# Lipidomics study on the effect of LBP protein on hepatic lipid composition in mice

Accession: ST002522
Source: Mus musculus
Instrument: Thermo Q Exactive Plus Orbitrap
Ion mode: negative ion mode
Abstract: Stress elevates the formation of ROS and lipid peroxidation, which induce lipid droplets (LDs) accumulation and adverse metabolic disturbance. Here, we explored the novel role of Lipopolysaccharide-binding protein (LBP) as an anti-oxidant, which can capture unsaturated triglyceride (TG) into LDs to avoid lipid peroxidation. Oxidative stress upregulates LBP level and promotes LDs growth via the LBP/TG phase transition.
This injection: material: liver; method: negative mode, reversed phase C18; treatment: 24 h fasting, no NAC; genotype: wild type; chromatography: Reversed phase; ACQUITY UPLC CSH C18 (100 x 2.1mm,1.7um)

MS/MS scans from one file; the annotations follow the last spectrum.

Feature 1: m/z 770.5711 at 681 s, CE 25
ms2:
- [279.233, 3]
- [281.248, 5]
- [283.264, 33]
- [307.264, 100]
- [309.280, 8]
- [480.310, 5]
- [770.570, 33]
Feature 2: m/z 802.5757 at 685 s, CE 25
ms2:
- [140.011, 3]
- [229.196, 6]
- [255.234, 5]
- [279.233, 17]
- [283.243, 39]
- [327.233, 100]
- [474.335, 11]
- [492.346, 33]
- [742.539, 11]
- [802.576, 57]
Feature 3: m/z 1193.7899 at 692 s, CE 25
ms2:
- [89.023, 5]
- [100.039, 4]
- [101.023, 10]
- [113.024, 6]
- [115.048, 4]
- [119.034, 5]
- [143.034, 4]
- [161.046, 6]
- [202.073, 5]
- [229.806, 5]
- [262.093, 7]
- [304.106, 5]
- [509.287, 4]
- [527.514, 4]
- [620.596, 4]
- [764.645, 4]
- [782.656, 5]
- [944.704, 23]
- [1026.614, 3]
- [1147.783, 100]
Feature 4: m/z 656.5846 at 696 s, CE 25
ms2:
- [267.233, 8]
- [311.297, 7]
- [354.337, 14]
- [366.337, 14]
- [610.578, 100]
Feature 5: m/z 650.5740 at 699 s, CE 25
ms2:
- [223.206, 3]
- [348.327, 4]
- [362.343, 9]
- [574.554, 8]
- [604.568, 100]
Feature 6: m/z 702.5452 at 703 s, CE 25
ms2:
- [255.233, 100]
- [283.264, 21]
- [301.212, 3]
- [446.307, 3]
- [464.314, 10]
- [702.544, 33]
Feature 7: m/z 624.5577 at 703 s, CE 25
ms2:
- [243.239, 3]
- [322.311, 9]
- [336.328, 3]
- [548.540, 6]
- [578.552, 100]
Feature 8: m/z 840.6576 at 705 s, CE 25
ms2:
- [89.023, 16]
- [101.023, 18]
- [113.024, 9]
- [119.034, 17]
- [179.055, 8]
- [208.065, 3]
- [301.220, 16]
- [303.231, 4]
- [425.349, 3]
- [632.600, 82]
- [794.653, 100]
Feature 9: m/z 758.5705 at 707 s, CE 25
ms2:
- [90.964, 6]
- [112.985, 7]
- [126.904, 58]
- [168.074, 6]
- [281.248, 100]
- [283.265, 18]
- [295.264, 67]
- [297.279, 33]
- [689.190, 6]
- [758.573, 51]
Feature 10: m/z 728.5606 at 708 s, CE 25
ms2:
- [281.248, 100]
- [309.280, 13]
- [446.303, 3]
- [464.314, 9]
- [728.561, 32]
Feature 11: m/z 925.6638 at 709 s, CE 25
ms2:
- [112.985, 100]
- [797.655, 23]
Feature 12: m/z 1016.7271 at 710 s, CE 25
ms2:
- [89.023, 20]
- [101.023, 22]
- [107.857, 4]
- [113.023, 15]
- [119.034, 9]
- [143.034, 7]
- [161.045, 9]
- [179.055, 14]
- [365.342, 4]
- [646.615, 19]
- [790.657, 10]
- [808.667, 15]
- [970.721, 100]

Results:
1 (770.5711): Fragment formulas: 309.280 C20H37O2-, 307.264 C20H35O2-, 283.264 C18H35O2-. [M-H]- of PE 18:0_20:2, C43H82NO8P (rule-based lipid annotation).
2 (802.5757): Ion formula C47H81NO7P-; adduct and structure open. Class: Glycerophospholipids.
3 (1193.7899): Ion formula C61H113N2O20-; adduct and structure open. Class: Sphingolipids. Confidence 0.97.
4 (656.5846): Ion formula C39H78NO6-; adduct and structure open. Class: Sphingolipids.
5 (650.5740): Fragments: 604.568 C39H74NO3-, 362.343 C24H44NO-. Ion formula C40H76NO5-; adduct and structure open. Class: Sphingolipids. Confidence 1.00.
6 (702.5452): C39H77NO7P-; most likely C39H78NO7P as [M-H]-. No structure assigned. Class: Glycerophospholipids. Confidence 0.98.
7 (624.5577): Ion formula C38H74NO5-; adduct and structure open. Class: Sphingolipids.
8 (840.6576): Ion formula C48H90NO10-; adduct and structure open.
9 (758.5705): C42H81NO8P-; most likely C42H82NO8P as [M-H]-. No structure assigned. Class: Glycerophospholipids. Confidence 0.98.
10 (728.5606): Fragments: 464.314 C23H47NO6P-, 309.280 C20H37O2-, 281.248 C18H33O2-. C41H79NO7P-; most likely C41H80NO7P as [M-H]-. No structure assigned. Class: Glycerophospholipids. Confidence 0.99.
11 (925.6638): Ion formula C49H95N2NaO10P-; adduct and structure open. This ion alone may not settle the call.
12 (1016.7271): Ion formula C55H102NO15-; adduct and structure open. Class: Sphingolipids.
